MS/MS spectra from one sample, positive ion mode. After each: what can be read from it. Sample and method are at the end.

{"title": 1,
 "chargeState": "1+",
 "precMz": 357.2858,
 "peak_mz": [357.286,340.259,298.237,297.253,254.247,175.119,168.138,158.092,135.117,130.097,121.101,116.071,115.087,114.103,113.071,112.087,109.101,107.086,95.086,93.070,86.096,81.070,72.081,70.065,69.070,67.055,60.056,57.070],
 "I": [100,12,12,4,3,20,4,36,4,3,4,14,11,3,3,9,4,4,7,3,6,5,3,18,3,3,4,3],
 "assignment": ["precursor","C18H34N3O3+","C17H32NO3+","C17H33N2O2+","C16H32NO+","C6H15N4O2+","","C6H12N3O2+","C10H15+","C5H12N3O+","C9H13+","C5H10NO2+","C5H11N2O+","C5H12N3+","C5H9N2O+","C5H10N3+","C8H13+","C8H11+","C7H11+","C7H9+","","C6H9+","C4H10N+","C4H8N+","","C5H7+","","C4H9+"]}
Interpretation: [M+H]+, C18H36N4O3, CCCCCCCCCCCC(=O)NC(CCCN=C(N)N)C(=O)O, Arg-C12:0 [level 2] The spectrum does not place double bonds or branches. Observed at 312 s.

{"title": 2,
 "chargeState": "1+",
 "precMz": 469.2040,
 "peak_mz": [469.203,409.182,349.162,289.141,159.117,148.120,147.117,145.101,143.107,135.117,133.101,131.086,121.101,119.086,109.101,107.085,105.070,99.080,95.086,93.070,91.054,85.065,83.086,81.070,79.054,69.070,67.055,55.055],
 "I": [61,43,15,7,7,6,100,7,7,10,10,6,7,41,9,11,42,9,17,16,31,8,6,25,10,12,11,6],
 "assignment": ["precursor","C19H30NaO8+","C17H26NaO6+","C15H22NaO4+","C12H15+","","C11H15+","C11H13+","C8H15O2+","C10H15+","C10H13+","C10H11+","C9H13+","C9H11+","C8H13+","C8H11+","C8H9+","C6H11O+","C7H11+","C7H9+","C7H7+","C5H9O+","C6H11+","C6H9+","C6H7+","C5H9+","C5H7+","C4H7+"]}
Interpretation: Ion C21H34NaO10+, likely [M+Na]+ of C21H34O10; structure open. Observed at 309 s.

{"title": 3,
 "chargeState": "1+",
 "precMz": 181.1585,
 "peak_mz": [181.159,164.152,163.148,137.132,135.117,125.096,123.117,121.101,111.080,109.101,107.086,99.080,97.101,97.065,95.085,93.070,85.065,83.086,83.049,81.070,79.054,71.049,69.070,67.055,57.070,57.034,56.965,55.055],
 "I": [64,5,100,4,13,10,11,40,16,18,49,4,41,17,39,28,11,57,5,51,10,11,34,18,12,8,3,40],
 "assignment": ["precursor","","C12H19+","C10H17+","C10H15+","C8H13O+","C9H15+","C9H13+","C7H11O+","C8H13+","C8H11+","C6H11O+","C7H13+","C6H9O+","C7H11+","C7H9+","C5H9O+","C6H11+","C5H7O+","C6H9+","C6H7+","C4H7O+","C5H9+","C5H7+","C4H9+","C3H5O+","","C4H7+"]}
Interpretation: Composition C12H21O+; not identified further. Observed at 308 s.

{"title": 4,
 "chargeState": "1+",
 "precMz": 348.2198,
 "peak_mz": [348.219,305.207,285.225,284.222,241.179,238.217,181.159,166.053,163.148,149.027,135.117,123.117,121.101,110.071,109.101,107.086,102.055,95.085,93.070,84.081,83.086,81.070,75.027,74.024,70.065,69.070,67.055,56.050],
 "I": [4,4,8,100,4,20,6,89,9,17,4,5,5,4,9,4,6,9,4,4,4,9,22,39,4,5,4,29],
 "assignment": ["precursor","","","C16H30NO3+","C14H25O3+","C15H28NO+","C12H21O+","C5H12NO3S+","C12H19+","C5H9O3S+","","C9H15+","C9H13+","","C8H13+","C8H11+","C4H8NO2+","C7H11+","C7H9+","C5H10N+","C6H11+","C6H9+","C3H7S+","C2H4NO2+","","C5H9+","C5H7+","C3H6N+"]}
Interpretation: Ion C17H34NO4S+, likely [M+H]+ of C17H33NO4S; structure open. Class: Carboxylic acids and derivatives. Observed at 317 s.

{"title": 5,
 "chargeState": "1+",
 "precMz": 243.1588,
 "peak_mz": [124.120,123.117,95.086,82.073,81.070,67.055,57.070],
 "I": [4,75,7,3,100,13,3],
 "assignment": ["","C9H15+","C7H11+","","C6H9+","C5H7+",""]}
Interpretation: Ion C13H23O4+, likely [M+H]+ of C13H22O4; structure open. Observed at 317 s.

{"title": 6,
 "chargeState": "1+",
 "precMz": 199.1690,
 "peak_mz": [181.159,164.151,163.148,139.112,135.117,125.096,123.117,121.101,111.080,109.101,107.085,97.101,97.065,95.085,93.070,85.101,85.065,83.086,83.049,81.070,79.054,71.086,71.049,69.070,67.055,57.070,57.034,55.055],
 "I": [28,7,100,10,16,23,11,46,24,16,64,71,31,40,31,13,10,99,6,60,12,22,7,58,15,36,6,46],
 "assignment": ["C12H21O+","","C12H19+","C9H15O+","C10H15+","C8H13O+","C9H15+","C9H13+","C7H11O+","C8H13+","C8H11+","C7H13+","C6H9O+","C7H11+","C7H9+","C6H13+","C5H9O+","C6H11+","C5H7O+","C6H9+","C6H7+","C5H11+","C4H7O+","C5H9+","C5H7+","C4H9+","C3H5O+","C4H7+"]}
Interpretation: Composition C12H23O2+; not identified further. Observed at 310 s.
Possible structures (probability): 5-Dodecanolide, CCCCCCCC1CCCC(=O)O1 as [M+H]+: 9%; 3-hydroxylauric acid, CCCCCCCCCC(O)CC(=O)O as [M+H-H2O]+: 6%; 12-Hydroxy lauric acid, O=C(O)CCCCCCCCCCCO as [M+H-H2O]+: 4%; none of these: 81%

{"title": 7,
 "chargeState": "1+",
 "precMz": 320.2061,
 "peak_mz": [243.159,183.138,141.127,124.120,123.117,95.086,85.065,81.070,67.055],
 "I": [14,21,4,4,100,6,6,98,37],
 "assignment": ["C13H23O4+","C11H19O2+","C9H17O+","","C9H15+","C7H11+","C5H9O+","C6H9+","C5H7+"]}
Interpretation: Ion C15H30NO6+, likely [M+NH4]+ of C15H26O6; structure open. Observed at 310 s.
Possible structures for C15H26O6 [M+NH4]+ (probability): 2,2-bis(acetyloxymethyl)heptyl acetate, CCCCCC(COC(C)=O)(COC(C)=O)COC(C)=O: 32%; (6,7-diacetyloxy-5-ethylheptyl) acetate, CCC(CCCCOC(C)=O)C(COC(C)=O)OC(C)=O: 4%; CCCCCCC(OC(C)=O)C(COC(C)=O)OC(C)=O (in silico): 4%; none of these: 60%

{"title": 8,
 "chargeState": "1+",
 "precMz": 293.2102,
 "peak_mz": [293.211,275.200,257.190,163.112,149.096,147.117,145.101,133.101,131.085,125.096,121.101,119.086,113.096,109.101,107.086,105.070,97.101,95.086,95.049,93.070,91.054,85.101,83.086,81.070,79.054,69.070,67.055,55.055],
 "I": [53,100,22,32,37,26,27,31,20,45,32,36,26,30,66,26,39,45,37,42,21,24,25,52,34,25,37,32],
 "assignment": ["precursor","C18H27O2+","C18H25O+","C11H15O+","C10H13O+","C11H15+","C11H13+","C10H13+","C10H11+","C8H13O+","C9H13+","C9H11+","C7H13O+","C8H13+","C8H11+","C8H9+","C7H13+","C7H11+","C6H7O+","C7H9+","C7H7+","C6H13+","C6H11+","C6H9+","C6H7+","C5H9+","C5H7+","C4H7+"]}
Interpretation: Composition C18H29O3+; not identified further. Observed at 312 s.

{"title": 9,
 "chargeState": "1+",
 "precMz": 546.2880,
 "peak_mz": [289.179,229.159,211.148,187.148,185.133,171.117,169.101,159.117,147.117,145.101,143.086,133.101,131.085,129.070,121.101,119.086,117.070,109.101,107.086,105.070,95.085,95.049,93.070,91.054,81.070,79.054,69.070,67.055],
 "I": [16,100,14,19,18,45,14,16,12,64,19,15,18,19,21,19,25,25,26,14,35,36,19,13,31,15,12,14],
 "assignment": ["C18H25O3+","C16H21O+","C16H19+","C14H19+","C14H17+","C13H15+","C13H13+","C12H15+","C11H15+","C11H13+","C11H11+","C10H13+","C10H11+","C10H9+","C9H13+","C9H11+","C9H9+","C8H13+","C8H11+","C8H9+","C7H11+","C6H7O+","C7H9+","C7H7+","C6H9+","C6H7+","C5H9+","C5H7+"]}
Interpretation: Ion C26H44NO11+, likely [M+NH4]+ of C26H40O11; structure open. Observed at 318 s.

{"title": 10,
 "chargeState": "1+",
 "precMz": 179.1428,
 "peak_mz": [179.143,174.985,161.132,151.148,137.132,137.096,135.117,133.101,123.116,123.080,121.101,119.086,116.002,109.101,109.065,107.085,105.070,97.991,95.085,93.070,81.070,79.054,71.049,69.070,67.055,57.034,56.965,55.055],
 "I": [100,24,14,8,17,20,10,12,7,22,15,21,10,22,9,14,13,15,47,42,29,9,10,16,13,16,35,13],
 "assignment": ["precursor","","C12H17+","C11H19+","C10H17+","C9H13O+","C10H15+","C10H13+","C9H15+","C8H11O+","C9H13+","C9H11+","","C8H13+","C7H9O+","C8H11+","C8H9+","","C7H11+","C7H9+","C6H9+","C6H7+","C4H7O+","C5H9+","C5H7+","C3H5O+","","C4H7+"]}
Interpretation: Composition C12H19O+; not identified further. Observed at 315 s.

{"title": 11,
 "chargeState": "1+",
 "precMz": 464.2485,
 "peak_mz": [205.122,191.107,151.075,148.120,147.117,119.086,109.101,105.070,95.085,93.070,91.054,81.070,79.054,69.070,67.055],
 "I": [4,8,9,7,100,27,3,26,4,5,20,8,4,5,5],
 "assignment": ["","C12H15O2+","C9H11O2+","","C11H15+","C9H11+","","C8H9+","C7H11+","C7H9+","C7H7+","C6H9+","","C5H9+","C5H7+"]}
Interpretation: Ion C21H38NO10+, likely [M+NH4]+ of C21H34O10; structure open. Observed at 309 s.

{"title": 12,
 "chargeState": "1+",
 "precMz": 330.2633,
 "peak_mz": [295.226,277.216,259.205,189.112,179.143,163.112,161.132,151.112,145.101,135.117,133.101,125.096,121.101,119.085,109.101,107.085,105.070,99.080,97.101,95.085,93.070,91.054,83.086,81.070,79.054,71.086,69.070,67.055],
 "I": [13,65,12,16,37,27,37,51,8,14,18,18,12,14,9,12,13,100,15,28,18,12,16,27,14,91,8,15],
 "assignment": ["C18H31O3+","C18H29O2+","C18H27O+","C9H17O4+","C12H19O+","C11H15O+","C12H17+","C10H15O+","C11H13+","C10H15+","C10H13+","C8H13O+","C9H13+","C9H11+","C8H13+","C8H11+","C8H9+","C6H11O+","C7H13+","C7H11+","C7H9+","C7H7+","C6H11+","C6H9+","C6H7+","C5H11+","C5H9+","C5H7+"]}
Interpretation: Composition C18H36NO4+; not identified further. Observed at 317 s.

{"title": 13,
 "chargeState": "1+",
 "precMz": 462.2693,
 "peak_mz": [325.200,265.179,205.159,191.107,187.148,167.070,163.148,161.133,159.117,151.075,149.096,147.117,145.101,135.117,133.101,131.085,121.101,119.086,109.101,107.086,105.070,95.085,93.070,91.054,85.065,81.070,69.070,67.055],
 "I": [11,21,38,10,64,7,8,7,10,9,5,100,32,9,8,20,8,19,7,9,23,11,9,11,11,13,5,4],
 "assignment": ["C18H29O5+","C16H25O3+","C14H21O+","C12H15O2+","C14H19+","C9H11O3+","C12H19+","C12H17+","C12H15+","C9H11O2+","C10H13O+","C11H15+","C11H13+","C10H15+","C10H13+","C10H11+","C9H13+","C9H11+","C8H13+","C8H11+","C8H9+","C7H11+","C7H9+","C7H7+","C5H9O+","C6H9+","C5H9+","C5H7+"]}
Interpretation: Ion C22H40NO9+, likely [M+NH4]+ of C22H36O9; structure open. Observed at 311 s.

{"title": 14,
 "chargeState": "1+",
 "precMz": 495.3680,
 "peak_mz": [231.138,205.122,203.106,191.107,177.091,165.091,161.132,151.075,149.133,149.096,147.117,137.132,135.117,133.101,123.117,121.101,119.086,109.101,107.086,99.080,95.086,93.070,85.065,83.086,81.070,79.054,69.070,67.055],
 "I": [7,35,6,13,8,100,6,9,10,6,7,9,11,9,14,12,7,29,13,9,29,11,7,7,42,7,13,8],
 "assignment": ["C15H19O2+","C13H17O2+","C13H15O2+","C12H15O2+","C11H13O2+","C10H13O2+","C12H17+","C9H11O2+","C11H17+","C10H13O+","C11H15+","C10H17+","C10H15+","C10H13+","C9H15+","C9H13+","C9H11+","C8H13+","C8H11+","C6H11O+","C7H11+","C7H9+","C5H9O+","C6H11+","C6H9+","C6H7+","C5H9+","C5H7+"]}
Interpretation: Ion C29H51O6+, likely [M+H]+ of C29H50O6; structure open. Class: Prenol lipids. Observed at 314 s.

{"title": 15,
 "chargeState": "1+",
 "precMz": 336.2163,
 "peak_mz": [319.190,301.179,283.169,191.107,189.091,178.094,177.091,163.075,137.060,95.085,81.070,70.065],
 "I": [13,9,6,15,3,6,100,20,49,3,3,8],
 "assignment": ["C19H27O4+","C19H25O3+","C19H23O2+","C12H15O2+","","","C11H13O2+","C10H11O2+","C8H9O2+","","",""]}
Interpretation: Composition C19H30NO4+; not identified further. Observed at 307 s.

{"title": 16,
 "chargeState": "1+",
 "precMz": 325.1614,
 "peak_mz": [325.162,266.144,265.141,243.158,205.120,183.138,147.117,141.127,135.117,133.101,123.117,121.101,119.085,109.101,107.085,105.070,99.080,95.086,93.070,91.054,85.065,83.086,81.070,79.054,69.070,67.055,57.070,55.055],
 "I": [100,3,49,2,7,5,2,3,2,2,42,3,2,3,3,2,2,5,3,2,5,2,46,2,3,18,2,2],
 "assignment": ["precursor","","C13H22NaO4+","C11H24NaO4+","C11H18NaO2+","C11H19O2+","","C9H17O+","","","C9H15+","C9H13+","C9H11+","C8H13+","C8H11+","C8H9+","C6H11O+","C7H11+","C7H9+","","C5H9O+","C6H11+","C6H9+","C6H7+","C5H9+","C5H7+","C4H9+","C4H7+"]}
Interpretation: Ion C15H26NaO6+, likely [M+Na]+ of C15H26O6; structure open. Class: Carboxylic acids and derivatives. Observed at 309 s.
Possible structures for C15H26O6 [M+Na]+ (probability): (3,6-diacetyloxy-2,4-dimethylheptyl) acetate, CC(=O)OCC(C)C(OC(C)=O)C(C)CC(C)OC(C)=O: 5%; [(3R,4S,6R)-4,6-diacetyloxy-7-methyloctan-3-yl] acetate, CCC(OC(C)=O)C(CC(OC(C)=O)C(C)C)OC(C)=O: 4%; CCCCCC(OC(C)=O)C(CCOC(C)=O)OC(C)=O (in silico): 3%; none of these: 88%

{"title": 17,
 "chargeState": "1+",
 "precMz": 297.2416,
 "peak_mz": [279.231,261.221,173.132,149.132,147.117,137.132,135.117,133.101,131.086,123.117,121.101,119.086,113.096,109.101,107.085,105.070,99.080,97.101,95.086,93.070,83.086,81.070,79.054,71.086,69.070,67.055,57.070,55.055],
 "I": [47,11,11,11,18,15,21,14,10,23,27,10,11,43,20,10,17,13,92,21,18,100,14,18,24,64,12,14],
 "assignment": ["C18H31O2+","C18H29O+","","C11H17+","C11H15+","C10H17+","C10H15+","C10H13+","C10H11+","C9H15+","C9H13+","C9H11+","C7H13O+","C8H13+","C8H11+","C8H9+","C6H11O+","C7H13+","C7H11+","C7H9+","C6H11+","C6H9+","C6H7+","C5H11+","C5H9+","C5H7+","C4H9+","C4H7+"]}
Interpretation: Composition C18H33O3+; not identified further. Observed at 307 s.

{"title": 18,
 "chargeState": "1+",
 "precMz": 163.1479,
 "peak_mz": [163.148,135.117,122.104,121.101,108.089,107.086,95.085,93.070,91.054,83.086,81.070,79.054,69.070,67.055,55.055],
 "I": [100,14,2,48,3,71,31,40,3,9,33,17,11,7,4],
 "assignment": ["precursor","C10H15+","","C9H13+","","C8H11+","C7H11+","C7H9+","","C6H11+","C6H9+","C6H7+","C5H9+","C5H7+","C4H7+"]}
Interpretation: Composition C12H19+; not identified further. Observed at 309 s.

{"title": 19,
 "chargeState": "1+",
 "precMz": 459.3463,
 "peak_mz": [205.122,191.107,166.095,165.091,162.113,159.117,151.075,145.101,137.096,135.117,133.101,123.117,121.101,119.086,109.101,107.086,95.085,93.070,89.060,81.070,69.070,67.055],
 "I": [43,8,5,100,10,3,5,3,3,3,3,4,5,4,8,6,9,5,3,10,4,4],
 "assignment": ["C13H17O2+","C12H15O2+","","C10H13O2+","","","C9H11O2+","","","","","","C9H13+","C9H11+","C8H13+","C8H11+","C7H11+","C7H9+","","C6H9+","C5H9+",""]}
Interpretation: Composition C29H47O4+; not identified further. Observed at 310 s.

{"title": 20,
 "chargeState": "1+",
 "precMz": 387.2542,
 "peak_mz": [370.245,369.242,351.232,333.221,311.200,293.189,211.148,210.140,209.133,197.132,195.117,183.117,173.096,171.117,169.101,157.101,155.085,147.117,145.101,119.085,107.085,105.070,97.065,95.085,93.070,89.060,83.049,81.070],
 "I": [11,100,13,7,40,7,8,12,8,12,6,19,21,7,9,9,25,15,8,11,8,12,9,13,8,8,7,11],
 "assignment": ["","C24H33O3+","C24H31O2+","C24H29O+","C21H27O2+","C21H25O+","C16H19+","C16H18+•","C16H17+","C15H17+","C15H15+","C14H15+","C12H13O+","C13H15+","C13H13+","C12H13+","C12H11+","C11H15+","C11H13+","C9H11+","C8H11+","C8H9+","C6H9O+","C7H11+","C7H9+","","C5H7O+","C6H9+"]}
Interpretation: Composition C24H35O4+; not identified further. Observed at 306 s.
Possible structures (probability): 12alpha-hydroxy-3-oxochola-4,6-dien-24-oate, CC(CCC(=O)O)C1CCC2C3C=CC4=CC(=O)CCC4(C)C3CC(O)C12C as [M+H]+: 30%; 7alpha,12alpha-dihydroxy-3-oxochol-4-en-24-oate, CC(CCC(=O)O)C1CCC2C3C(O)CC4=CC(=O)CCC4(C)C3CC(O)C12C as [M+H-H2O]+: 5%; none of these: 65%

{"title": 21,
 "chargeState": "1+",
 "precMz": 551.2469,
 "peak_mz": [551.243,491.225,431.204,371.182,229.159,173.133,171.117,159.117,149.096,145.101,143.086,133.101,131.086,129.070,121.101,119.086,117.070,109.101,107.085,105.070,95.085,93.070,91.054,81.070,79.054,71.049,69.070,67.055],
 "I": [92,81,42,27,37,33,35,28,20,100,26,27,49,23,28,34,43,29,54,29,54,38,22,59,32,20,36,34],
 "assignment": ["precursor","C24H36NaO9+","","C20H28NaO5+","C16H21O+","C13H17+","C13H15+","C12H15+","C10H13O+","C11H13+","C11H11+","C10H13+","C10H11+","C10H9+","C9H13+","C9H11+","C9H9+","C8H13+","C8H11+","C8H9+","C7H11+","C7H9+","C7H7+","C6H9+","C6H7+","C4H7O+","C5H9+","C5H7+"]}
Interpretation: Ion C26H40NaO11+, likely [M+Na]+ of C26H40O11; structure open. Observed at 317 s.

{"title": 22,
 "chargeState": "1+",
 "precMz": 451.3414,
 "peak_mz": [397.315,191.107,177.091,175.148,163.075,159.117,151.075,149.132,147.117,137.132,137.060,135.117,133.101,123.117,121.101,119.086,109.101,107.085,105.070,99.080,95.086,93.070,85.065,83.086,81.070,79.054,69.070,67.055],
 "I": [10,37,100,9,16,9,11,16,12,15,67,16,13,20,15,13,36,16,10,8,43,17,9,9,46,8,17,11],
 "assignment": ["","C12H15O2+","C11H13O2+","C13H19+","C10H11O2+","C12H15+","C9H11O2+","C11H17+","C11H15+","C10H17+","C8H9O2+","C10H15+","C10H13+","C9H15+","C9H13+","C9H11+","C8H13+","C8H11+","C8H9+","C6H11O+","C7H11+","C7H9+","C5H9O+","C6H11+","C6H9+","C6H7+","C5H9+","C5H7+"]}
Interpretation: Ion formula probably C27H47O5+. Observed at 314 s.

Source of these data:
Sample origin: Homo sapiens
Mass spectrometer: Q Exactive
Study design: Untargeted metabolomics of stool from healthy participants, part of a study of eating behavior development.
Method: C18 RP-UHPLC, Q Exactive, positive mode
Material: stool
Clinical group: healthy
Extract: ethanol-water (9:1)
Project: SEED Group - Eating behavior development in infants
